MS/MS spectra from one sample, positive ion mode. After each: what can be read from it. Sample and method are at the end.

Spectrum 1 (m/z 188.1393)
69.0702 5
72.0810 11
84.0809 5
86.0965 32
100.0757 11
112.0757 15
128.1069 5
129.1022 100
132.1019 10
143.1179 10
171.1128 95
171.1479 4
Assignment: Likely formula C8H17N3O2 ([M+H]+, ion C8H18N3O2+). Retention time: 0.5 min.
Peak formulas, by exact mass: 171.1128: C8H15N2O2+ loss of NH3; 143.1179: C7H15N2O+ loss of CH3NO; 132.1019: C6H14NO2+ loss of C2H4N2; 129.1022: C6H13N2O+ loss of C2H5NO; 128.1069: C7H14NO+ loss of CH4N2O; 112.0757: C6H10NO+ loss of C2H8N2O; 100.0757: C5H10NO+ loss of C3H8N2O; 86.0965: C5H12N+; 84.0809: C5H10N+; 72.0810: C4H10N+; 69.0702: C5H9+
Possible structures for C8H17N3O2 [M+H]+ (probability): CC(=O)NCCCCCNC(N)=O (in silico) (19%); none of these (81%)

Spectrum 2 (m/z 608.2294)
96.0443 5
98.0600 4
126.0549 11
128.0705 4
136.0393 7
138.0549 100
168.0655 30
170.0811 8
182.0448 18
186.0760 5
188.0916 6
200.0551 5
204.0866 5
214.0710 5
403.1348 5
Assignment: Ion formula C24H38N3O15+; adduct and structure open. Retention time: 0.4 min.
Peak formulas, by exact mass: 403.1348: C16H23N2O10+; 214.0710: C9H12NO5+; 204.0866: C8H14NO5+; 200.0551: C8H10NO5+; 188.0916: C8H14NO4+; 186.0760: C8H12NO4+; 182.0448: C8H8NO4+; 170.0811: C8H12NO3+; 168.0655: C8H10NO3+; 138.0549: C7H8NO2+; 136.0393: C7H6NO2+; 128.0705: C6H10NO2+; 126.0549: C6H8NO2+; 98.0600: C5H8NO+; 96.0443: C5H6NO+

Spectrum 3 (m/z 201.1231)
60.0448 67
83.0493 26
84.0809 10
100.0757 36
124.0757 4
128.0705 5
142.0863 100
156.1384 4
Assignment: Ion formula probably C9H17N2O3+. Retention time: 0.4 min.
Peak formulas, by exact mass: 142.0863: C7H12NO2+ loss of C2H5NO; 128.0705: C6H10NO2+ loss of C3H7NO; 124.0757: C7H10NO+ loss of C2H7NO2; 100.0757: C5H10NO+; 84.0809: C5H10N+; 83.0493: C5H7O+; 60.0448: C2H6NO+

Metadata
Organism: Homo sapiens
Instrument: Q Exactive
Study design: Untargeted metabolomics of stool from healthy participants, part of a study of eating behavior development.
Material: stool
Clinical group: healthy
Method: C18 RP-UHPLC, Q Exactive, positive mode
Extract: ethanol-water (9:1)
Title: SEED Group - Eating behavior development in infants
Keywords: Metabolomics
